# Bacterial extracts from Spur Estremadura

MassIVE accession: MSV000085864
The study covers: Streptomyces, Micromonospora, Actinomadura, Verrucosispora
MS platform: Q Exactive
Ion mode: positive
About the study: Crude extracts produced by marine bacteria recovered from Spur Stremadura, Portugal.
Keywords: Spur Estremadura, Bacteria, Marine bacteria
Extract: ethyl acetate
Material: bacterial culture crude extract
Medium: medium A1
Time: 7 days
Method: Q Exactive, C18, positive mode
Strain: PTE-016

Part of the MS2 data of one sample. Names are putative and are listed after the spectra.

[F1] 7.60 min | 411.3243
83.0860=773 = C6H11+
95.0858=407 = C7H11+
109.1013=448 = C8H13+
145.1008=401 = C11H13+
173.0959=6772 = C12H13O+
175.1115=2673 = C12H15O+
187.1116=401 = C13H15O+
191.1064=10000 = C12H15O2+
213.1270=828 = C15H17O+
215.1427=1122 = C15H19O+
323.2362=414 = C23H31O+ loss of C5H12O
393.3145=3560 = C28H41O+ loss of H2O
[F2] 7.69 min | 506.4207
85.1017=440 = C6H13+
87.0445=2129 = C4H7O2+
88.0762=1975 = C4H10NO+
148.0967=10000 = C6H14NO3+
275.2368=1572 = C19H31O+
289.2521=1295 = C20H33O+
303.2679=502 = C21H35O+
359.3305=7671 = C25H43O+
506.4197=950 = C31H56NO4+ (precursor)
[F3] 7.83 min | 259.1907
83.0496=1171 = C5H7O+
101.0601=8052 = C5H9O2+
111.0443=8872 = C6H7O2+
129.0546=10000 = C6H9O3+
147.0651=7236 = C6H11O4+
[F4] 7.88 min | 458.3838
79.0547=421 = C6H7+
81.0704=744 = C6H9+
85.1017=991 = C6H13+
89.0602=5737
93.0703=1725 = C7H9+
97.0288=1633 = C5H5O2+
107.0706=10000 = C4H11O3+
111.0442=718 = C6H7O2+
113.0599=773 = C6H9O2+
121.0649=1320 = C8H9O+
121.1013=3193 = C9H13+
125.0599=439 = C7H9O2+
131.0856=3828 = C10H11+
139.1116=412 = C9H15O+
149.0960=8491 = C10H13O+
167.1065=9336 = C10H15O2+
275.2578=5576 = C16H35O3+
[F5] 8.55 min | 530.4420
81.0704=594 = C6H9+
85.1020=1050 = C6H13+
89.0602=10000
93.0703=1581 = C7H9+
97.0288=1366 = C5H5O2+
107.0706=732 = C4H11O3+
111.0443=657 = C6H7O2+
113.0601=731 = C6H9O2+
121.0650=1052 = C8H9O+
121.1013=3069 = C9H13+
131.0855=3318 = C10H11+
133.0859=3213
149.0960=7227 = C10H13O+
151.0964=9985 = C6H15O4+
167.1066=6938 = C10H15O2+
283.2637=807 = C18H35O2+
285.2788=477 = C18H37O2+
347.3154=7285 = C20H43O4+
[F6] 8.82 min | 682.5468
85.1017=608 = C6H13+
87.0446=10000 = C4H7O2+
89.0601=1528
100.0761=562
117.0914=613 = C6H13O2+
131.0706=413 = C6H11O3+
133.0859=659
682.5466=1049 = C36H76NO10+ (precursor)
[F7] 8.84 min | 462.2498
202.9620=9009
220.9725=10000 = C4H6NaO7S+
315.0858=844
333.0978=4099 = C12H22NaO7S+
445.2227=1781 = C20H38NaO7S+ loss of NH3
[F8] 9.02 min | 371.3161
83.0497=594 = C5H7O+
101.0601=5659 = C5H9O2+
111.0443=6851 = C6H7O2+
129.0547=10000 = C6H9O3+
147.0651=7808 = C6H11O4+

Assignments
F1 (411.3243): The ion is C28H43O2+. Likely class: Steroids and steroid derivatives.
F2 (506.4207): Formula only (level 4): ion C31H56NO4+; adduct uncertain.
F3 (259.1907): The ion is C14H27O4+. Likely class: Fatty Acyls.
F4 (458.3838): The ion is C26H52NO5+.
F5 (530.4420): Ion C30H60NO6+, likely [M+NH4]+ of C30H56O6; structure open.
F6 (682.5468): Ion C36H76NO10+, likely [M+NH4]+ of C36H72O10; structure open.
Candidates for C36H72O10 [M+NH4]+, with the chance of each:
  CCCCCCCCCCCCCCCCCCOCCOCCOCCOCCOCCOCCOCCOCCOC(C)=O, p=43%
  none of these, p=57%
F7 (462.2498): The ion is C20H41NNaO7S+. This ion alone may not settle the call.
F8 (371.3161): Ion C22H43O4+, likely [M+H]+ of C22H42O4; structure open. Likely class: Fatty Acyls.
Candidates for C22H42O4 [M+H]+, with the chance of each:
  Di(2-ethylhexyl) adipate, CCCCC(CC)COC(=O)CCCCC(=O)OCC(CC)CCCC, p=30%
  bis(2,2,4-trimethylpentyl) hexanedioate, CC(C)CC(C)(C)COC(=O)CCCCC(=O)OCC(C)(C)CC(C)C, p=5%
  Dioctyl adipate, CCCCCCCCOC(=O)CCCCC(=O)OCCCCCCCC, p=4%
  none of these, p=61%
